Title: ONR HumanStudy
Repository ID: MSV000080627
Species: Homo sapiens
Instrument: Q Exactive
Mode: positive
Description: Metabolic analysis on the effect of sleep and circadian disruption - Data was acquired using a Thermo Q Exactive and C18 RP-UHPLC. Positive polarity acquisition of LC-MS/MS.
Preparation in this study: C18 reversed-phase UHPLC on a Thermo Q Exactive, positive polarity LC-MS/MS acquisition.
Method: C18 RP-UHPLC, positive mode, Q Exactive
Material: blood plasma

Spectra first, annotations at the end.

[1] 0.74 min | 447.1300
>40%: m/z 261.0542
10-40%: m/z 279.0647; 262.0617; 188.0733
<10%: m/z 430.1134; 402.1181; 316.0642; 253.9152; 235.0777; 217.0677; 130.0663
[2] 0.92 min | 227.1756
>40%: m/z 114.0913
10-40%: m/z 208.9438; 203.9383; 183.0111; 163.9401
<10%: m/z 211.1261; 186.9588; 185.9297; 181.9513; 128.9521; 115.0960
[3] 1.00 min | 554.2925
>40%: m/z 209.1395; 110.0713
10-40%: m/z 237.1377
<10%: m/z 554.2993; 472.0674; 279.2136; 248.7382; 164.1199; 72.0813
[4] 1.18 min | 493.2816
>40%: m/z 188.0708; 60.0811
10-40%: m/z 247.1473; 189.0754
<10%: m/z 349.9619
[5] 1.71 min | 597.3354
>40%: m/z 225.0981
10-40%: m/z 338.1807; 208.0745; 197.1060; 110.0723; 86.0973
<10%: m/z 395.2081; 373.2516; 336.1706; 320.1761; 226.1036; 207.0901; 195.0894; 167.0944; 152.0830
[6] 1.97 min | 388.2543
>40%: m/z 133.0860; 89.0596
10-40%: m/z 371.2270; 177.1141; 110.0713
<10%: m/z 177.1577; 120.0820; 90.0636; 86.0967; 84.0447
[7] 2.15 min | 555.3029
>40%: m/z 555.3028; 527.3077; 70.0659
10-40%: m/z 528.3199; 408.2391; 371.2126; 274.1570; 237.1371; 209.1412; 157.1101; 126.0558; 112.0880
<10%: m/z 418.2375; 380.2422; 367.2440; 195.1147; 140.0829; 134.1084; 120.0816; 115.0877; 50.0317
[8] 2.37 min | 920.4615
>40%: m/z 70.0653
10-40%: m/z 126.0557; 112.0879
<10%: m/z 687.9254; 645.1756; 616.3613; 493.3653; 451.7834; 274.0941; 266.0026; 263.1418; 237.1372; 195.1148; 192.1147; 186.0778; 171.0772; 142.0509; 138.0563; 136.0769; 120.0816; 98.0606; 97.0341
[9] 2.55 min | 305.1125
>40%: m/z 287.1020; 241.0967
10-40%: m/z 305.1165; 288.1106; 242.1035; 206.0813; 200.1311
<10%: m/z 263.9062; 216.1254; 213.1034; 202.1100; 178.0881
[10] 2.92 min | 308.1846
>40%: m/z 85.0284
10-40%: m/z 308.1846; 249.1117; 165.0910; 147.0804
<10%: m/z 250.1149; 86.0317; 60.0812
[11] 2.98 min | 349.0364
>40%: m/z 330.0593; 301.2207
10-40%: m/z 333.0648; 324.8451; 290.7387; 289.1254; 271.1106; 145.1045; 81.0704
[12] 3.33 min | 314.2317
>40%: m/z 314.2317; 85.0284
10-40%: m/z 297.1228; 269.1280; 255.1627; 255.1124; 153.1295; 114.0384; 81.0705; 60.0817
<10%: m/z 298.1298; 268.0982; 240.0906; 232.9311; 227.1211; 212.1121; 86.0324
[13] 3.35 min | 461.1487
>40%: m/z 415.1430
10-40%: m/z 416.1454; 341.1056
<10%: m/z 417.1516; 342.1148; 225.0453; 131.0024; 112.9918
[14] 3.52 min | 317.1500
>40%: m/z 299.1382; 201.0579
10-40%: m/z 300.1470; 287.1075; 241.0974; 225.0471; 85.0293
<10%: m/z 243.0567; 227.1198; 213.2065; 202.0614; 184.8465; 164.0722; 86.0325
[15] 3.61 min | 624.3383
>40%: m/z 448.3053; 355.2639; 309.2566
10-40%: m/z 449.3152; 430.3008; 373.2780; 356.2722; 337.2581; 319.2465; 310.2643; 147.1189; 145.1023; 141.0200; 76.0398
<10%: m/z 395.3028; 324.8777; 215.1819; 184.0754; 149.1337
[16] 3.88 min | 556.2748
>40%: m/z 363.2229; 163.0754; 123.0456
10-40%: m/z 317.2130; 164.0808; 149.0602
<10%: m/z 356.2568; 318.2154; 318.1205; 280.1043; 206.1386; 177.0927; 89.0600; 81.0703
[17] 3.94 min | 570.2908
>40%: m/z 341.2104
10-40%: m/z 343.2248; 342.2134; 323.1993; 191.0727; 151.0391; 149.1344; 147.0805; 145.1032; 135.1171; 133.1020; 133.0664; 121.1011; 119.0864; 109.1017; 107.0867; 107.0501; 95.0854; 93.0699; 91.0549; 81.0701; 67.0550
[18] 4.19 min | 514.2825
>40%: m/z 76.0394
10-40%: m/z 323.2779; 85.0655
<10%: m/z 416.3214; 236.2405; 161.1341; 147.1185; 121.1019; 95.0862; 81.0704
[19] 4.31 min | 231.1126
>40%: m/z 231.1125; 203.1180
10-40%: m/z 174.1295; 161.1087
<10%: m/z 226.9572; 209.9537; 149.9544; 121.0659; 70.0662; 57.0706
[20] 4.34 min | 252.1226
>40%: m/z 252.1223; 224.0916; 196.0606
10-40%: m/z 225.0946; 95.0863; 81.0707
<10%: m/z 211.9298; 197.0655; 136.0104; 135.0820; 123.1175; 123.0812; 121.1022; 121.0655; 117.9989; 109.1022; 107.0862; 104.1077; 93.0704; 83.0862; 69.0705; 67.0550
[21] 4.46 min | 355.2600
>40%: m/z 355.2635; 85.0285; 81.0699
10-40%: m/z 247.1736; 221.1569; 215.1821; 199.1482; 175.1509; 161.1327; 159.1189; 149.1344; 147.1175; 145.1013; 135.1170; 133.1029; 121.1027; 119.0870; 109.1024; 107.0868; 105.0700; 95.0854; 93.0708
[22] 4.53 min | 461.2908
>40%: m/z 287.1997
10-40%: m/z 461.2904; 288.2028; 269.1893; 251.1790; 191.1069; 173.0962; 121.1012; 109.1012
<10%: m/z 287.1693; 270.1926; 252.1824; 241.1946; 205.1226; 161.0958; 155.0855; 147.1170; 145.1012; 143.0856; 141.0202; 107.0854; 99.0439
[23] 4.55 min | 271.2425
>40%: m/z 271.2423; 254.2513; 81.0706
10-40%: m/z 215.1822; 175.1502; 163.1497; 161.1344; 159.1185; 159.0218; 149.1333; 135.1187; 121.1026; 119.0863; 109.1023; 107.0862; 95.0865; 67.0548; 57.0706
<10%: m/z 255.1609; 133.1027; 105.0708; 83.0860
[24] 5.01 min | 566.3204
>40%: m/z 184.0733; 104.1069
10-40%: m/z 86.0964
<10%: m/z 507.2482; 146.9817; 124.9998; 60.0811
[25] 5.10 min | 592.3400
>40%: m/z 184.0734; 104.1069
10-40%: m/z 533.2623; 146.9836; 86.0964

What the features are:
1 (447.1300): No confident match or formula.
2 (227.1756): Ion formula C12H23N2O2+; adduct and structure open.
Peak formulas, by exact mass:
- 114.0913 C6H12NO+
3 (554.2925): C24H40N7O8+; most likely C24H39N7O8 as [M+H]+. No structure assigned.
Peak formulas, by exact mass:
- 554.2993 precursor
- 279.2136 C10H27N6O3+
- 237.1377 C16H17N2+
- 110.0713 C5H8N3+
- 72.0813 C4H10N+
4 (493.2816): Ion formula C28H37N4O4+; adduct and structure open.
Peak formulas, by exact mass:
- 247.1473 C19H19+
- 188.0708 C11H10NO2+
- 60.0811 C3H10N+
Structure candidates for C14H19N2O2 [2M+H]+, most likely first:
- Hypaphorine, C[N+](C)(C)C(Cc1c[nH]c2ccccc12)C(=O)O: 30%
- other: 70%
5 (597.3354): C26H45N8O8+; most likely C26H44N8O8 as [M+H]+. No structure assigned.
Peak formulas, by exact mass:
- 373.2516 C11H33N8O6+
- 320.1761 C20H22N3O+
- 207.0901 C14H11N2+
- 197.1060 C13H13N2+
- 86.0973 C5H12N+
6 (388.2543): Ion formula C16H38NO9+; adduct and structure open.
Peak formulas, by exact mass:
- 371.2270 C16H35O9+ loss of NH3
- 177.1141 C11H15NO+•
- 133.0860 C6H13O3+
- 89.0596 C4H9O2+
7 (555.3029): C27H39N8O5+; most likely C27H38N8O5 as [M+H]+. No structure assigned.
Peak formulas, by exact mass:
- 555.3028 precursor
- 527.3077 C26H39N8O4+ loss of CO
- 418.2375 C23H28N7O+
- 408.2391 C23H30N5O2+
- 237.1371 C16H17N2+
- 126.0558 C6H8NO2+
- 120.0816 C8H10N+
- 115.0877 C5H11N2O+
- 70.0659 C4H8N+
Structure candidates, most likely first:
- NC(N)=NCCCC(N)C(=O)N1CCCC1C(=O)N1CCCC1C(=O)NCC(=O)NC(Cc1ccccc1)C(=O)O as [M+H-H2O]+: 6%
- N=C(N)NCCCC1NC(=O)C2CCCN2C(=O)C(Cc2ccccc2)NC(=O)CNC(=O)C2CCCN2C1=O as [M+H]+ (in silico): 6%
- N=C(N)NCCCC(N)C(=O)N1CCCC1C(=O)N1CCCC1C(=O)NC(Cc1c[nH]c2ccccc12)C(=O)O as [M+H]+ (in silico): 3%
- other: 85%
8 (920.4615): C44H62N11O11+; most likely C44H61N11O11 as [M+H]+. No structure assigned.
Peak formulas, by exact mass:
- 237.1372 C16H17N2+
- 186.0778 C9H8N5+
- 171.0772 C7H11N2O3+
- 142.0509 C6H8NO3+
- 136.0769 C8H10NO+
- 126.0557 C6H8NO2+
- 120.0816 C8H10N+
- 98.0606 C5H8NO+
- 70.0653 C4H8N+
Structure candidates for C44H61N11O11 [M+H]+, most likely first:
- NC(N)=NCCCC(N)C(=O)N1CCCC1C(=O)N1CC(O)CC1C(=O)NCC(=O)NC(Cc1ccccc1)C(=O)NC(CO)C(=O)N1CCCC1C(=O)NC(Cc1ccccc1)C(=O)O: 28%
- NC(N)=NCCCC(N)C(=O)N1CCCC1C(=O)N1CCCC1C(=O)NCC(=O)NC(Cc1ccc(O)cc1)C(=O)NC(CO)C(=O)N1CCCC1C(=O)NC(Cc1ccccc1)C(=O)O: 7%
- NC(N)=NCCCC(N)C(=O)N1CCCC1C(=O)N1CCCC1C(=O)NCC(=O)NC(Cc1ccccc1)C(=O)NC(CO)C(=O)N1CCCC1C(=O)NC(Cc1ccc(O)cc1)C(=O)O: 4%
- other: 61%
9 (305.1125): C15H17N2O5+; most likely C15H16N2O5 as [M+H]+. No structure assigned.
Peak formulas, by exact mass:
- 305.1165 precursor
- 288.1106 C15H16N2O4+•
- 287.1020 C15H15N2O4+ loss of H2O
- 241.0967 C14H13N2O2+ loss of CH2O2 + H2O
- 213.1034 C13H13N2O+ loss of C2H4O4
- 206.0813 C11H12NO3+ loss of C4H5NO2
- 200.1311 C13H16N2+•
10 (308.1846): Ion formula C17H26NO4+; adduct and structure open.
Peak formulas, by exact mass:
- 308.1846 precursor
- 249.1117 C14H17O4+ loss of C3H9N
- 165.0910 C10H13O2+
- 147.0804 C10H11O+
- 85.0284 C4H5O2+
- 60.0812 C3H10N+
11 (349.0364): No annotation.
12 (314.2317): Ion formula C17H32NO4+; adduct and structure open.
Peak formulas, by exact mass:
- 314.2317 precursor
- 85.0284 C4H5O2+
- 81.0705 C6H9+
- 60.0817 C3H10N+
13 (461.1487): No annotation.
14 (317.1500): C17H21N2O4+; most likely C17H20N2O4 as [M+H]+. No structure assigned.
Peak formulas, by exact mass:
- 300.1470 C17H20N2O3+•
- 299.1382 C17H19N2O3+ loss of H2O
- 241.0974 C14H13N2O2+ loss of C3H8O2
- 85.0293 C4H5O2+
15 (624.3383): C32H50NO11+; most likely C32H49NO11 as [M+H]+. No structure assigned. Class: Steroids and steroid derivatives.
Peak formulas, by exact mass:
- 449.3152 C26H43NO5+•
- 448.3053 C26H42NO5+
- 356.2722 C24H36O2+•
- 355.2639 C24H35O2+
- 337.2581 C17H37O6+
- 319.2465 C17H35O5+
- 310.2643 C23H34+•
- 309.2566 C23H33+
- 184.0754 C12H10NO+
- 149.1337 C11H17+
- 145.1023 C11H13+
- 76.0398 C2H6NO2+
16 (556.2748): Ion formula C27H42NO11+; adduct and structure open.
Peak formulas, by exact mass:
- 356.2568 C23H34NO2+
- 318.1205 C13H20NO8+
- 317.2130 C20H29O3+
- 280.1043 C10H18NO8+
- 206.1386 C9H20NO4+
- 163.0754 C10H11O2+
- 149.0602 C9H9O2+
- 89.0600 C4H9O2+
- 81.0703 C6H9+
17 (570.2908): C28H44NO11+; most likely C28H40O11 as [M+NH4]+. No structure assigned.
Peak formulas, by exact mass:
- 343.2248 C22H31O3+
- 341.2104 C22H29O3+
- 191.0727 C14H9N+•
- 151.0391 C8H7O3+
- 147.0805 C10H11O+
- 135.1171 C10H15+
- 133.1020 C10H13+
- 121.1011 C9H13+
- 119.0864 C9H11+
- 109.1017 C8H13+
- 107.0867 C8H11+
- 107.0501 C7H7O+
- 95.0854 C7H11+
- 93.0699 C7H9+
- 91.0549 C7H7+
- 81.0701 C6H9+
- 67.0550 C5H7+
18 (514.2825): Best structure, with high confidence: Sulfoglycolithocholic acid, CC(CCC(=O)NCC(=O)O)C1CCC2C3CCC4CC(OS(=O)(=O)O)CCC4(C)C3CCC12C (C26H43NO7S, [M+H]+). Class: Steroids and steroid derivatives.
Peak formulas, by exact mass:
- 323.2779 C21H39S+
- 121.1019 C9H13+
- 95.0862 C7H11+
- 85.0655 C5H9O+
- 81.0704 C6H9+
- 76.0394 C2H6NO2+
Structure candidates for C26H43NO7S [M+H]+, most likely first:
- Sulfoglycolithocholic acid, CC(CCC(=O)NCC(=O)O)C1CCC2C3CCC4CC(OS(=O)(=O)O)CCC4(C)C3CCC12C: 92%
- other: 8%
19 (231.1126): Ion formula C13H15N2O2+; adduct and structure open.
Peak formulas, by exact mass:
- 231.1125 precursor
- 203.1180 C12H15N2O+ loss of CO
- 121.0659 C8H9O+
- 70.0662 C4H8N+
- 57.0706 C4H9+
Structure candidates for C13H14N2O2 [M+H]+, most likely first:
- CC1=NC(=Cc2ccc(N(C)C)cc2)C(=O)O1: 16%
- O=C1C(=Cc2ccco2)CCC1=C1NCCN1: 7%
- other: 77%
20 (252.1226): C13H18NO4+; most likely C13H17NO4 as [M+H]+. No structure assigned.
Peak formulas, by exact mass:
- 252.1223 precursor
- 224.0916 C11H14NO4+ loss of C2H4
- 196.0606 C9H10NO4+ loss of C4H8
- 123.1175 C9H15+
- 123.0812 C8H11O+
- 121.1022 C9H13+
- 121.0655 C8H9O+
- 109.1022 C8H13+
- 107.0862 C8H11+
- 104.1077 C5H14NO+
- 95.0863 C7H11+
- 93.0704 C7H9+
- 83.0862 C6H11+
- 81.0707 C6H9+
- 69.0705 C5H9+
- 67.0550 C5H7+
Structure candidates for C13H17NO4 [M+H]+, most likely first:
- CCOC(=O)c1cc(C(=O)OCC)c(C)nc1C: 48%
- diethyl 2-ethylpyridine-3,5-dicarboxylate, CCOC(=O)c1cnc(CC)c(C(=O)OCC)c1: 7%
- other: 45%
21 (355.2600): Ion formula C24H35O2+; adduct and structure open.
Peak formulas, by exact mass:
- 355.2635 precursor
- 199.1482 C15H19+
- 161.1327 C12H17+
- 147.1175 C11H15+
- 145.1013 C11H13+
- 135.1170 C10H15+
- 109.1024 C8H13+
- 107.0868 C8H11+
- 105.0700 C8H9+
- 95.0854 C7H11+
- 93.0708 C7H9+
- 85.0285 C4H5O2+
- 81.0699 C6H9+
Structure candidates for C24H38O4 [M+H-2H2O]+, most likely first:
- CC(CCC(=O)O)=C1CCC2C3C(O)CC4CC(O)CCC4(C)C3CCC12C: 7%
- CC(C=CC(=O)O)C1CCC2C3CC(O)C4CC(O)CCC4(C)C3CCC12C (in silico): 3%
- other: 90%
22 (461.2908): C27H41O6+; most likely C27H40O6 as [M+H]+. No structure assigned. Class: Steroids and steroid derivatives.
Peak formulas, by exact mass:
- 461.2904 precursor
- 287.1997 C19H27O2+
- 269.1893 C19H25O+
- 251.1790 C19H23+
- 241.1946 C18H25+
- 205.1226 C13H17O2+
- 191.1069 C12H15O2+
- 173.0962 C12H13O+
- 161.0958 C11H13O+
- 155.0855 C12H11+
- 147.1170 C11H15+
- 145.1012 C11H13+
- 143.0856 C11H11+
- 121.1012 C9H13+
- 109.1012 C8H13+
- 107.0854 C8H11+
- 99.0439 C5H7O2+
23 (271.2425): Ion formula C20H31+; adduct and structure open.
Peak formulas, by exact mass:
- 271.2423 precursor
- 149.1333 C11H17+
- 119.0863 C9H11+
- 109.1023 C8H13+
- 107.0862 C8H11+
- 105.0708 C8H9+
- 95.0865 C7H11+
- 83.0860 C6H11+
- 81.0706 C6H9+
- 67.0548 C5H7+
- 57.0706 C4H9+
24 (566.3204): Ion formula C28H50NNaO7P+; adduct and structure open. Class: Glycerophospholipids.
Peak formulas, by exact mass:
- 507.2482 C25H41NaO7P+ loss of C3H9N
- 146.9817 C2H5NaO4P+
- 104.1069 C5H14NO+
- 86.0964 C5H12N+
- 60.0811 C3H10N+
25 (592.3400): Ion formula C30H52NNaO7P+; adduct and structure open.
Peak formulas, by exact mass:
- 533.2623 C27H43NaO7P+ loss of C3H9N
- 146.9836 C4H4O4P+
- 104.1069 C5H14NO+
- 86.0964 C5H12N+
